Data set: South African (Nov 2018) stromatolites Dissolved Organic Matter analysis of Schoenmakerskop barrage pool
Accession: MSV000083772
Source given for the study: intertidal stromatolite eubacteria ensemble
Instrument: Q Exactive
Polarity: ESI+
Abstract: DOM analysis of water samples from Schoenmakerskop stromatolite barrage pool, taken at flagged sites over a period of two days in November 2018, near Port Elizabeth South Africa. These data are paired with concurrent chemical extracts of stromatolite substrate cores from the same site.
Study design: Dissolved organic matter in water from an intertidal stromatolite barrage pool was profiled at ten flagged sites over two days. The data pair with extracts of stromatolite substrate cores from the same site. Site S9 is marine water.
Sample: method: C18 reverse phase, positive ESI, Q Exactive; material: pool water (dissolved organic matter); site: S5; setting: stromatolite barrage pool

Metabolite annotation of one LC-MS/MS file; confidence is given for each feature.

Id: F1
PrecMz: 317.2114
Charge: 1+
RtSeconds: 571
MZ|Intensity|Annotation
81.0701|0.57|C6H9+
83.0857|0.33|C6H11+
93.0700|0.29|C7H9+
95.0492|0.19|C6H7O+
95.0856|0.60|C7H11+
97.1013|0.26|C7H13+
105.0700|0.24|C8H9+
107.0856|0.37|C8H11+
109.1013|0.42|C8H13+
119.0856|0.34|C9H11+
121.1013|0.27|
123.1169|0.26|C9H15+
133.1010|0.35|
145.1013|0.23|C11H13+
147.1169|0.25|C11H15+
149.0963|0.20|C10H13O+
151.1118|0.34|C10H15O+
157.1013|0.18|C12H13+
159.1171|0.23|C12H15+
171.1171|0.19|C13H15+
246.2301|0.28|
264.2406|0.22|
271.1696|0.18|C18H23O2+ loss of C2H6O
271.2057|0.23|C19H27O+ loss of CH2O2
281.1903|0.18|C20H25O+ loss of 2 H2O
299.1648|0.26|
299.2010|0.55|C20H27O2+ loss of H2O
317.2115|1.00|C20H29O3+ (precursor)
Interpretation: Ion formula C20H29O3+; adduct and structure open.

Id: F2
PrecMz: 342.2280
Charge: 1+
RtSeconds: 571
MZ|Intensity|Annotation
81.0701|0.27|C6H9+
84.0810|0.27|C5H10N+
85.0650|0.15|C5H9O+
93.0699|0.19|C7H9+
95.0856|0.31|C7H11+
99.0441|0.13|C5H7O2+
107.0856|0.23|C8H11+
109.1014|0.24|C8H13+
113.0597|0.17|C6H9O2+
119.0856|0.16|C9H11+
121.1012|0.18|
123.0805|0.13|
130.0864|1.00|C6H12NO2+
133.1012|0.14|
149.0962|0.32|C10H13O+
149.1327|0.33|C11H17+
167.1429|0.14|C11H19O+
191.1068|0.16|
207.1015|0.18|
219.1382|0.87|
223.1328|0.19|C13H19O3+
230.1754|0.34|C12H24NO3+
261.1487|0.47|C16H21O3+ loss of C2H11NO2
279.1969|0.19|
289.2164|0.14|
293.1750|0.84|C17H25O4+ loss of CH7NO
296.2235|0.29|
342.2261|0.41|C18H32NO5+ (precursor)
Interpretation: Ion formula C18H32NO5+; adduct and structure open.

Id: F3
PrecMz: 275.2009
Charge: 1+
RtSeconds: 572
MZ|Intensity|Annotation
81.0701|0.28|C6H9+
93.0700|0.27|C7H9+
95.0856|0.51|C7H11+
105.0699|0.37|C8H9+
107.0856|0.41|C8H11+
109.1013|0.53|C8H13+
119.0855|0.46|C9H11+
121.0649|0.35|C8H9O+
121.1012|0.38|
131.0855|0.33|C10H11+
133.1012|0.43|
135.0804|0.31|
145.1012|0.42|C11H13+
147.1169|0.49|C11H15+
149.0963|0.26|C10H13O+
157.1013|0.40|C12H13+
159.1169|0.55|C12H15+
171.1168|0.27|C13H15+
173.0962|0.27|C12H13O+
173.1326|0.54|C13H17+
197.1327|0.28|C15H17+ loss of C3H10O2
199.1482|0.42|C15H19+ loss of C3H8O2
201.1273|0.29|C14H17O+ loss of C4H10O
215.1433|0.26|C15H19O+ loss of C3H8O
217.1590|0.29|C15H21O+ loss of C3H6O
257.1541|0.27|
257.1900|0.67|C18H25O+ loss of H2O
275.2006|1.00|C18H27O2+ (precursor)
Interpretation: Ion formula C18H27O2+; adduct and structure open.
